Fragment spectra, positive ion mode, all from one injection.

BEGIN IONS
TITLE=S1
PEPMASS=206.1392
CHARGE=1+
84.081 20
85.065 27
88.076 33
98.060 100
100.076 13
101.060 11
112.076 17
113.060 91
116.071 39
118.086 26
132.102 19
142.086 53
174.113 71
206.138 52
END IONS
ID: Composition C9H20NO4+; not identified further. Confidence 1.00. Retention 0.9 min.
Fragment ions: m/z 206.138 C9H20NO4+ (precursor) | m/z 174.113 C8H16NO3+ (loss of CH4O) | m/z 142.086 C7H12NO2+ (loss of C2H8O2) | m/z 132.102 C6H14NO2+ (loss of C3H6O2) | m/z 118.086 C5H12NO2+ (loss of C4H8O2) | m/z 116.071 C5H10NO2+ (loss of C4H10O2) | m/z 113.060 C6H9O2+ (loss of C3H11NO2) | m/z 112.076 C6H10NO+ (loss of C3H10O3) | m/z 101.060 C5H9O2+ (loss of C4H11NO2) | m/z 100.076 C5H10NO+ (loss of C4H10O3) | m/z 98.060 C5H8NO+ (loss of C4H12O3) | m/z 88.076 C4H10NO+ (loss of C5H10O3) | m/z 85.065 C5H9O+ (loss of C4H11NO3) | m/z 84.081 C5H10N+ (loss of C4H10O4)

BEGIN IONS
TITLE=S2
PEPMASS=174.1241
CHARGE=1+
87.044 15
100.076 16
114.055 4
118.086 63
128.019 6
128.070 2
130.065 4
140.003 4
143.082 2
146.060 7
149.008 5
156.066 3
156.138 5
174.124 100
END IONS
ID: Ion C7H16N3O2+, likely [M+H]+ of C7H15N3O2; structure open. Confidence 0.94. Retention 1.0 min.
Fragment ions: m/z 174.124 C7H16N3O2+ (precursor) | m/z 118.086 C5H12NO2+ (loss of C2H4N2) | m/z 114.055 C5H8NO2+ (loss of C2H8N2) | m/z 100.076 C5H10NO+ (loss of C2H6N2O) | m/z 87.044 C4H7O2+ (loss of C3H9N3)

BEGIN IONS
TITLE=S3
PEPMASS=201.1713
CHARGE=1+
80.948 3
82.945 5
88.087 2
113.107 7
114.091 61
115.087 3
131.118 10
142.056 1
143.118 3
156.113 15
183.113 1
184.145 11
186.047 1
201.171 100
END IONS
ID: Ion C9H21N4O+, likely [M+H]+ of C9H20N4O; structure open. Confidence 0.96. Retention 1.1 min.
Fragment ions: m/z 201.171 C9H21N4O+ (precursor) | m/z 184.145 C9H18N3O+ (loss of NH3) | m/z 156.113 C7H14N3O+ (loss of C2H7N) | m/z 143.118 C7H15N2O+ (loss of C2H6N2) | m/z 131.118 C6H15N2O+ (loss of C3H6N2) | m/z 115.087 C5H11N2O+ (loss of C4H10N2) | m/z 114.091 C6H12NO+ (loss of C3H9N3) | m/z 113.107 C6H13N2+ (loss of C3H8N2O)

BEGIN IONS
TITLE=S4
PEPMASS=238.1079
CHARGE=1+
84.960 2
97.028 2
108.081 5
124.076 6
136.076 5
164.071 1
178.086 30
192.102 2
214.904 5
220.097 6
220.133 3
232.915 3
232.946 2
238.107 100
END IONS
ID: Ion C12H16NO4+, likely [M+H]+ of C12H15NO4; structure open. Confidence 0.76. Retention 1.1 min.
Fragment ions: m/z 238.107 C12H16NO4+ (precursor) | m/z 220.097 C12H14NO3+ (loss of H2O) | m/z 192.102 C11H14NO2+ (loss of CH2O2) | m/z 178.086 C10H12NO2+ (loss of C2H4O2) | m/z 164.071 C9H10NO2+ (loss of C3H6O2) | m/z 136.076 C8H10NO+ (loss of C4H6O3) | m/z 124.076 C7H10NO+ (loss of C5H6O3) | m/z 108.081 C7H10N+ (loss of C5H6O4) | m/z 97.028 C5H5O2+ (loss of C7H11NO2)

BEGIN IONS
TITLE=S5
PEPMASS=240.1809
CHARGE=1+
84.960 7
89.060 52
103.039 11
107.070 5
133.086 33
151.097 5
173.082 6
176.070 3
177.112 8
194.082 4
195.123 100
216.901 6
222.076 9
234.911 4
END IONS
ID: Ion C10H26NO5+, likely [M+NH4]+ of C10H22O5; structure open. Confidence 0.93. Retention 1.8 min.
Structure candidates for C10H22O5 [M+NH4]+, most likely first: 3,6,9,12-Tetraoxatetradecan-1-ol, CCOCCOCCOCCOCCO: 0.43 | not listed: 0.57
Fragment ions: m/z 195.123 C8H19O5+ (loss of C2H7N) | m/z 177.112 C8H17O4+ (loss of C2H9NO) | m/z 151.097 C6H15O4+ (loss of C4H11NO) | m/z 107.070 C4H11O3+ (loss of C6H15NO2) | m/z 103.039 C4H7O3+ (loss of C6H19NO2) | m/z 89.060 C4H9O2+ (loss of C6H17NO3)

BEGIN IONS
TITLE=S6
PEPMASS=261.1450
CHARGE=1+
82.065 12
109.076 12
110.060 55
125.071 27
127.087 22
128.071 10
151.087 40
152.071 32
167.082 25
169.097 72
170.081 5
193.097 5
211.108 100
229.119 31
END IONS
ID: Ion C11H21N2O5+, likely [M+H]+ of C11H20N2O5; structure open. Likely class: Organooxygen compounds. Confidence 0.98. Retention 2.1 min.
Fragment ions: m/z 229.119 C10H17N2O4+ (loss of CH4O) | m/z 211.108 C10H15N2O3+ (loss of CH6O2) | m/z 193.097 C10H13N2O2+ (loss of CH8O3) | m/z 170.081 C8H12NO3+ (loss of C3H9NO2) | m/z 169.097 C8H13N2O2+ (loss of C3H8O3) | m/z 167.082 C8H11N2O2+ (loss of C3H10O3) | m/z 152.071 C8H10NO2+ (loss of C3H11NO3) | m/z 151.087 C8H11N2O+ (loss of C3H10O4) | m/z 128.071 C6H10NO2+ (loss of C5H11NO3) | m/z 127.087 C6H11N2O+ (loss of C5H10O4) | m/z 125.071 C6H9N2O+ (loss of C5H12O4) | m/z 110.060 C6H8NO+ (loss of C5H13NO4) | m/z 109.076 C6H9N2+ (loss of C5H12O5) | m/z 82.065 C5H8N+ (loss of C6H13NO5)

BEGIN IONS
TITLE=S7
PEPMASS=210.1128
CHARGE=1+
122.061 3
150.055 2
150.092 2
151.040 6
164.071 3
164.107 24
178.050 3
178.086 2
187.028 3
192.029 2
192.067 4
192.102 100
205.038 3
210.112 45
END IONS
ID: Ion C11H16NO3+, likely [M+H]+ of C11H15NO3; structure open. Confidence 0.96. Retention 2.5 min.
Fragment ions: m/z 210.112 C11H16NO3+ (precursor) | m/z 192.102 C11H14NO2+ (loss of H2O) | m/z 164.107 C10H14NO+ (loss of CH2O2) | m/z 151.040 C8H7O3+ (loss of C3H9N)

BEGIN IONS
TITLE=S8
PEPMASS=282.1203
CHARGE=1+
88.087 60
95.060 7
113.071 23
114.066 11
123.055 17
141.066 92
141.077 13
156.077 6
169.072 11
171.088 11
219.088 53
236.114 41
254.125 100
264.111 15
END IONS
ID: Composition C11H16N5O4+; not identified further. Confidence 0.95. Retention 2.7 min.
Fragment ions: m/z 254.125 C10H16N5O3+ (loss of CO) | m/z 236.114 C10H14N5O2+ (loss of CH2O2) | m/z 219.088 C10H11N4O2+ (loss of CH5NO2) | m/z 171.088 C6H11N4O2+ (loss of C5H5NO2) | m/z 169.072 C6H9N4O2+ (loss of C5H7NO2) | m/z 156.077 C6H10N3O2+ (loss of C5H6N2O2) | m/z 141.077 C5H9N4O+ (loss of C6H7NO3) | m/z 141.066 C6H9N2O2+ (loss of C5H7N3O2) | m/z 123.055 C6H7N2O+ (loss of C5H9N3O3) | m/z 114.066 C4H8N3O+ (loss of C7H8N2O3) | m/z 113.071 C5H9N2O+ (loss of C6H7N3O3) | m/z 95.060 C5H7N2+ (loss of C6H9N3O4) | m/z 88.087 C3H10N3+ (loss of C8H6N2O4)

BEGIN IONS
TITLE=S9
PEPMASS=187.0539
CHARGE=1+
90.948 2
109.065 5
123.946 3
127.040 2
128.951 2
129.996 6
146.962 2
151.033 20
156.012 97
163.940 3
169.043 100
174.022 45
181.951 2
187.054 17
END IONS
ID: Ion C7H11N2O2S+, likely [M+H]+ of C7H10N2O2S; structure open. Confidence 0.99. Retention 2.8 min.
Structure candidates for C7H10N2O2S [M+H]+, most likely first: 2-(1-hydroxyethyl)-N-methyl-1,3-thiazole-4-carboxamide, CNC(=O)c1csc(C(C)O)n1: 0.47 | not listed: 0.53
Fragment ions: m/z 187.054 C7H11N2O2S+ (precursor) | m/z 169.043 C7H9N2OS+ (loss of H2O) | m/z 156.012 C6H6NO2S+ (loss of CH5N) | m/z 151.033 C7H7N2S+ (loss of 2 H2O) | m/z 129.996 C4H4NO2S+ (loss of C3H7N) | m/z 109.065 C7H9O+ (loss of H2N2OS)

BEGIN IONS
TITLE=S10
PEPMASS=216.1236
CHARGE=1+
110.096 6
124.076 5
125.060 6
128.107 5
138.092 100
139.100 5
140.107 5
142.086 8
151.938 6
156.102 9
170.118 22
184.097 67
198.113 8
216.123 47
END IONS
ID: Ion C10H18NO4+, likely [M+H]+ of C10H17NO4; structure open. Confidence 0.96. Retention 2.9 min.
Fragment ions: m/z 216.123 C10H18NO4+ (precursor) | m/z 198.113 C10H16NO3+ (loss of H2O) | m/z 184.097 C9H14NO3+ (loss of CH4O) | m/z 170.118 C9H16NO2+ (loss of CH2O2) | m/z 156.102 C8H14NO2+ (loss of C2H4O2) | m/z 142.086 C7H12NO2+ (loss of C3H6O2) | m/z 140.107 C8H14NO+ (loss of C2H4O3) | m/z 138.092 C8H12NO+ (loss of C2H6O3) | m/z 128.107 C7H14NO+ (loss of C3H4O3) | m/z 125.060 C7H9O2+ (loss of C3H9NO2) | m/z 124.076 C7H10NO+ (loss of C3H8O3) | m/z 110.096 C7H12N+ (loss of C3H6O4)

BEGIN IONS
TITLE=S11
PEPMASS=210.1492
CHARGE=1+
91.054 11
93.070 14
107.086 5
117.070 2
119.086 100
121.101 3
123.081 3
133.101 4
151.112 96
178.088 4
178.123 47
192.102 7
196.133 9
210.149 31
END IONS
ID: Composition C12H20NO2+; not identified further. Confidence 1.00. Retention 3.0 min.
Fragment ions: m/z 210.149 C12H20NO2+ (precursor) | m/z 196.133 C11H18NO2+ (loss of CH2) | m/z 178.123 C11H16NO+ (loss of CH4O) | m/z 151.112 C10H15O+ (loss of C2H5NO) | m/z 119.086 C9H11+ (loss of C3H9NO2) | m/z 107.086 C8H11+ (loss of C4H9NO2) | m/z 93.070 C7H9+ (loss of C5H11NO2) | m/z 91.054 C7H7+ (loss of C5H13NO2)

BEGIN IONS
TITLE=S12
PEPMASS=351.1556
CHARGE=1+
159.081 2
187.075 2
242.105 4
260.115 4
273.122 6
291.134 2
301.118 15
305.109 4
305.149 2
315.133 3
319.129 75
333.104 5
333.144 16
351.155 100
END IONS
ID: Ion C17H23N2O6+, likely [M+H]+ of C17H22N2O6; structure open. Confidence 0.86. Retention 3.0 min.
Fragment ions: m/z 351.155 C17H23N2O6+ (precursor) | m/z 333.144 C17H21N2O5+ (loss of H2O) | m/z 319.129 C16H19N2O5+ (loss of CH4O) | m/z 301.118 C16H17N2O4+ (loss of CH6O2)

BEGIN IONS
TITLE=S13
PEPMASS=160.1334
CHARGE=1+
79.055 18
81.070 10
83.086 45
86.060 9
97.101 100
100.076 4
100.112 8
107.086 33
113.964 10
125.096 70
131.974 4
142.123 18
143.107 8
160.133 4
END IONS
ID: Composition C8H18NO2+; not identified further. Confidence 1.00. Retention 3.2 min.
Fragment ions: m/z 160.133 C8H18NO2+ (precursor) | m/z 143.107 C8H15O2+ (loss of NH3) | m/z 142.123 C8H16NO+ (loss of H2O) | m/z 125.096 C8H13O+ (loss of H2O + NH3) | m/z 107.086 C8H11+ (loss of 2 H2O + NH3) | m/z 100.112 C6H14N+ (loss of C2H4O2) | m/z 97.101 C7H13+ (loss of CH5NO2) | m/z 86.060 C4H8NO+ (loss of C4H10O) | m/z 83.086 C6H11+ (loss of C2H7NO2) | m/z 81.070 C6H9+ (loss of C2H9NO2) | m/z 79.055 C6H7+ (loss of C2H11NO2)

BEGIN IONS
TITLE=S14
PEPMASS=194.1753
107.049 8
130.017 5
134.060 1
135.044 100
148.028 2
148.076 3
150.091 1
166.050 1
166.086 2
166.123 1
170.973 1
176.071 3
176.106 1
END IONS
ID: Not annotated. Retention 3.2 min.

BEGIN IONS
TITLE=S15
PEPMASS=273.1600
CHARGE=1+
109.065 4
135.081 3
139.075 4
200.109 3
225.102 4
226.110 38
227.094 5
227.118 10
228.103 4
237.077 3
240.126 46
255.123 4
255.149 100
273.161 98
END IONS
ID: Ion C16H21N2O2+, likely [M+H]+ of C16H20N2O2; structure open. Confidence 0.93. Retention 3.3 min.
Fragment ions: m/z 273.161 C16H21N2O2+ (precursor) | m/z 255.149 C16H19N2O+ (loss of H2O) | m/z 240.126 C15H16N2O+• | m/z 227.118 C14H15N2O+ (loss of C2H6O) | m/z 226.110 C14H14N2O+•

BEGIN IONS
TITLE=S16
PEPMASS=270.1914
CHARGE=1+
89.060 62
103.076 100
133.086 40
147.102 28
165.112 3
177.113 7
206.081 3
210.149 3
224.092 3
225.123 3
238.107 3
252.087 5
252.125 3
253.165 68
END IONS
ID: 2,5,8,11,14-Pentaoxahexadecan-16-ol, COCCOCCOCCOCCOCCO; C11H24O6, [M+NH4]+. No standard was run. Confidence 0.95. Retention 3.3 min.
Structure candidates for C11H24O6 [M+NH4]+, most likely first: 2,5,8,11,14-Pentaoxahexadecan-16-ol, COCCOCCOCCOCCOCCO: 0.95 | not listed: 0.05
Fragment ions: m/z 253.165 C11H25O6+ (loss of NH3) | m/z 177.113 C8H17O4+ (loss of C3H11NO2) | m/z 147.102 C7H15O3+ (piece *CCOCCOCCOC) | m/z 133.086 C6H13O3+ (loss of C5H15NO3) | m/z 103.076 C5H11O2+ (piece *CCOCCOC) | m/z 89.060 C4H9O2+ (loss of C7H19NO4)

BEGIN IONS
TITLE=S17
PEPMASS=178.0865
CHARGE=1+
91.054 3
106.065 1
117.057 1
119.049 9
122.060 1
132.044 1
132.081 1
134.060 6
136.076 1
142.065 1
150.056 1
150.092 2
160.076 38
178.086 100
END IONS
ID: Composition C10H12NO2+; not identified further. Confidence 1.00. Retention 3.5 min.
Structure candidates for C10H11NO2 [M+H]+, most likely first: 2-oxo-N-(p-tolyl)propanamide, CC(=O)C(=O)Nc1ccc(C)cc1: 0.06 | 5-Hydroxytryptophol, OCCc1c[nH]c2ccc(O)cc12: 0.05 | not listed: 0.89
Fragment ions: m/z 178.086 C10H12NO2+ (precursor) | m/z 160.076 C10H10NO+ (loss of H2O) | m/z 150.092 C9H12NO+ (loss of CO) | m/z 134.060 C8H8NO+ (loss of C2H4O) | m/z 119.049 C8H7O+ (loss of C2H5NO) | m/z 91.054 C7H7+ (loss of C3H5NO2)

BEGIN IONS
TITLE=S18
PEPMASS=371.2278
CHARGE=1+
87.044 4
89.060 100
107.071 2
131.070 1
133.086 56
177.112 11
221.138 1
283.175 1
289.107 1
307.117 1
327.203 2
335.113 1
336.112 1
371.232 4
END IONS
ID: Composition C16H35O9+; not identified further. Confidence 0.99. Retention 3.6 min.
Fragment ions: m/z 371.232 C16H35O9+ (precursor) | m/z 177.112 C8H17O4+ (loss of C8H18O5) | m/z 133.086 C6H13O3+ | m/z 89.060 C4H9O2+

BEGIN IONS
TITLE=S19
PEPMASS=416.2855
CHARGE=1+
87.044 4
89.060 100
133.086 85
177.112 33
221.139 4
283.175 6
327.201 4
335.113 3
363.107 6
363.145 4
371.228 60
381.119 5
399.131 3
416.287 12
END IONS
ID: Ion C18H42NO9+, likely [M+NH4]+ of C18H38O9; structure open. Likely class: Organooxygen compounds. Confidence 0.96. Retention 3.6 min.
Fragment ions: m/z 416.287 C18H42NO9+ (precursor) | m/z 371.228 C16H35O9+ (loss of C2H7N) | m/z 327.201 C14H31O8+ (loss of C4H11NO) | m/z 283.175 C12H27O7+ (loss of C6H15NO2) | m/z 221.139 C10H21O5+ (loss of C8H21NO4) | m/z 177.112 C8H17O4+ | m/z 133.086 C6H13O3+ | m/z 89.060 C4H9O2+

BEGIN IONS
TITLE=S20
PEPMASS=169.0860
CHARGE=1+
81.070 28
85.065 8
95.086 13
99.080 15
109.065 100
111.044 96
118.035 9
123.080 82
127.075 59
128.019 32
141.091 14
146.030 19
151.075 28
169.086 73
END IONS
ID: Composition C9H13O3+; not identified further. Confidence 1.00. Retention 3.6 min.
Structure candidates for C9H12O3 [M+H]+, most likely first: 3-methyl-2-(3-oxobutyl)-2H-furan-5-one, CC(=O)CCC1OC(=O)C=C1C: 0.18 | Epoxyoxophorone, CC1(C)CC(=O)C2OC2(C)C1=O: 0.04 | 2-(3-oxobutyl)cyclopentane-1,3-dione, CC(=O)CCC1C(=O)CCC1=O: 0.03 | CC(=O)CCC1=C(C)COC1=O (in silico): 0.03 | not listed: 0.72
Fragment ions: m/z 169.086 C9H13O3+ (precursor) | m/z 151.075 C9H11O2+ (loss of H2O) | m/z 141.091 C8H13O2+ (loss of CO) | m/z 127.075 C7H11O2+ (loss of C2H2O) | m/z 111.044 C6H7O2+ (loss of C3H6O) | m/z 109.065 C7H9O+ (loss of C2H4O2) | m/z 99.080 C6H11O+ (loss of C3H2O2) | m/z 95.086 C7H11+ (loss of C2H2O3) | m/z 85.065 C5H9O+ (loss of C4H4O2) | m/z 81.070 C6H9+ (loss of C3H4O3)

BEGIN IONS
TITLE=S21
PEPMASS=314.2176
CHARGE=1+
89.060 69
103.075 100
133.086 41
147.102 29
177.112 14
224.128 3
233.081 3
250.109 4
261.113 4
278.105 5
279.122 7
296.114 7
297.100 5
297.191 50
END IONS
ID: Ion C13H32NO7+, likely [M+NH4]+ of C13H28O7; structure open. Confidence 0.99. Retention 3.7 min.
Structure candidates for C13H28O7 [M+NH4]+, most likely first: hexaethylene glycol monomethyl ether, COCCOCCOCCOCCOCCOCCO: 0.46 | not listed: 0.54
Fragment ions: m/z 297.191 C13H29O7+ (loss of NH3) | m/z 147.102 C7H15O3+ (loss of C6H17NO4) | m/z 133.086 C6H13O3+ (loss of C7H19NO4) | m/z 103.075 C5H11O2+ | m/z 89.060 C4H9O2+

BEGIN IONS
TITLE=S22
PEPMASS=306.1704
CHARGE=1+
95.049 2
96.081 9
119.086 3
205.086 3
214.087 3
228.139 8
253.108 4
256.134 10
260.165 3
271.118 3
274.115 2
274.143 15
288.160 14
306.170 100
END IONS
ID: Ion C17H24NO4+, likely [M+H]+ of C17H23NO4; structure open. Confidence 0.85. Retention 3.7 min.
Fragment ions: m/z 306.170 C17H24NO4+ (precursor) | m/z 288.160 C17H22NO3+ (loss of H2O) | m/z 274.143 C16H20NO3+ (loss of CH4O) | m/z 260.165 C16H22NO2+ (loss of CH2O2) | m/z 256.134 C16H18NO2+ (loss of CH6O2) | m/z 228.139 C15H18NO+ (loss of C2H6O3) | m/z 205.086 C12H13O3+ (loss of C5H11NO) | m/z 119.086 C9H11+ (loss of C8H13NO4) | m/z 96.081 C6H10N+ | m/z 95.049 C6H7O+

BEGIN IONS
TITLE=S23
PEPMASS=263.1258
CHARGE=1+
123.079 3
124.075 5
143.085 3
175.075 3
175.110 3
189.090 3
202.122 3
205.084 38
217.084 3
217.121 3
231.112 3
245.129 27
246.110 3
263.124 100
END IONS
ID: Not annotated. Retention 3.8 min.

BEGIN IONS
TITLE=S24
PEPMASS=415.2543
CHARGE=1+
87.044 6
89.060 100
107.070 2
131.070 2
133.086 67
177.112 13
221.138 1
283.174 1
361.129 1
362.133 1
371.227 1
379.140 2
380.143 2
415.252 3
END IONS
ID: Level 3: C18H38O10 | [M+H]+ | Nonaethylene glycol or isomer | OCCOCCOCCOCCOCCOCCOCCOCCOCCO. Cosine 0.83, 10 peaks. Retention 3.9 min.
Fragment ions: m/z 415.252 C18H39O10+ (precursor) | m/z 371.227 C16H35O9+ (loss of C2H4O) | m/z 221.138 C10H21O5+ (loss of C8H18O5) | m/z 177.112 C8H17O4+ | m/z 133.086 C6H13O3+ | m/z 131.070 C6H11O3+ | m/z 107.070 C4H11O3+ | m/z 89.060 C4H9O2+ | m/z 87.044 C4H7O2+

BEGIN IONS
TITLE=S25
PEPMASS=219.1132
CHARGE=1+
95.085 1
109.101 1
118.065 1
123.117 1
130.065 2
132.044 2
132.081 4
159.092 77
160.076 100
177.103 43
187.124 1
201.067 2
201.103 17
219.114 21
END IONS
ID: Ion C12H15N2O2+, likely [M+H]+ of C12H14N2O2; structure open. Confidence 1.00. Retention 4.0 min.
Structure candidates for C12H14N2O2 [M+H]+, most likely first: N-Acetylserotonin, CC(=O)NCCc1c[nH]c2ccc(O)cc12: 0.11 | 3a-acetoxyl-1,2,3,3a,8,8a-hexahydropyrrolo-[2,3-b]indol, CC(=O)OC12CCNC1Nc1ccccc12: 0.03 | not listed: 0.86
Fragment ions: m/z 219.114 C12H15N2O2+ (precursor) | m/z 201.103 C12H13N2O+ (loss of H2O) | m/z 177.103 C10H13N2O+ (loss of C2H2O) | m/z 160.076 C10H10NO+ (loss of C2H5NO) | m/z 159.092 C10H11N2+ (loss of C2H4O2)

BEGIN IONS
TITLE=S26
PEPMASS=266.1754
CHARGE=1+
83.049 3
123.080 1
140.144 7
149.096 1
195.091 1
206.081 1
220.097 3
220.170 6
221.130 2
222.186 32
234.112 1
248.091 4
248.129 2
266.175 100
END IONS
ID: Composition C15H24NO3+; not identified further. Confidence 0.99. Retention 4.1 min.
Fragment ions: m/z 266.175 C15H24NO3+ (precursor) | m/z 222.186 C14H24NO+ (loss of CO2) | m/z 220.170 C14H22NO+ (loss of CH2O2) | m/z 140.144 C9H18N+ (loss of C6H6O3) | m/z 83.049 C5H7O+ (loss of C10H17NO2)

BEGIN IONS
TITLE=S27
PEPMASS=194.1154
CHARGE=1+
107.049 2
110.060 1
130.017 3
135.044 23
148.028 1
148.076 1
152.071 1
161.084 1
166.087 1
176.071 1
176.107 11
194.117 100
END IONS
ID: No annotation. Retention 4.4 min.

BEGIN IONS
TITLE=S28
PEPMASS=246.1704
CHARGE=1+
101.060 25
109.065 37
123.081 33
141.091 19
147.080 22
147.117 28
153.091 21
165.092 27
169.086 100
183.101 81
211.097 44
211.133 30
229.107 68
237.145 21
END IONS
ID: Ion C12H24NO4+, likely [M+NH4]+ of C12H20O4; structure open. Confidence 0.91. Retention 4.4 min.
Fragment ions: m/z 211.133 C12H19O3+ (loss of H2O + NH3) | m/z 183.101 C10H15O3+ (loss of C2H9NO) | m/z 169.086 C9H13O3+ (loss of C3H11NO) | m/z 165.092 C10H13O2+ (loss of C2H11NO2) | m/z 153.091 C9H13O2+ (loss of C3H11NO2) | m/z 147.117 C11H15+ (loss of CH9NO4) | m/z 147.080 C10H11O+ (loss of C2H13NO3) | m/z 141.091 C8H13O2+ (loss of C4H11NO2) | m/z 109.065 C7H9O+ (loss of C5H15NO3) | m/z 101.060 C5H9O2+ (loss of C7H15NO2)

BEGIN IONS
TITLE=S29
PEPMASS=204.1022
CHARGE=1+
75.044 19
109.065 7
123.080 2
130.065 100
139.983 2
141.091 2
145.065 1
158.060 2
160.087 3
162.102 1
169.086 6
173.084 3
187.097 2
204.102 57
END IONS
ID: Composition C12H14NO2+; not identified further. Confidence 0.99. Retention 4.5 min.
Fragment ions: m/z 204.102 C12H14NO2+ (precursor) | m/z 130.065 C9H8N+ (loss of C3H6O2) | m/z 109.065 C7H9O+ (loss of C5H5NO) | m/z 75.044 C3H7O2+ (loss of C9H7N)

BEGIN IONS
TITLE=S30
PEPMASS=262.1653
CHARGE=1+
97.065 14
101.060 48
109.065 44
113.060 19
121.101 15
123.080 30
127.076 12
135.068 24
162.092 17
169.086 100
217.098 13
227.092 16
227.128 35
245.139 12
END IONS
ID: Composition C12H24NO5+; not identified further. Confidence 1.00. Retention 4.7 min.
Fragment ions: m/z 245.139 C12H21O5+ (loss of NH3) | m/z 227.128 C12H19O4+ (loss of H2O + NH3) | m/z 169.086 C9H13O3+ (loss of C3H11NO2) | m/z 162.092 C10H12NO+ (loss of C2H12O4) | m/z 127.076 C7H11O2+ (loss of C5H13NO3) | m/z 121.101 C9H13+ (loss of C3H11NO5) | m/z 113.060 C6H9O2+ (loss of C6H15NO3) | m/z 109.065 C7H9O+ (loss of C5H15NO4) | m/z 101.060 C5H9O2+ (loss of C7H15NO3) | m/z 97.065 C6H9O+ (loss of C6H15NO4)

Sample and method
Source given for the study: environmental samples
Mass spectrometer: Q Exactive
This injection: time: initial; setting: dark incubation experiment; material: seawater dissolved organic matter extract; extract: PPL solid-phase extraction, methanol eluate
Data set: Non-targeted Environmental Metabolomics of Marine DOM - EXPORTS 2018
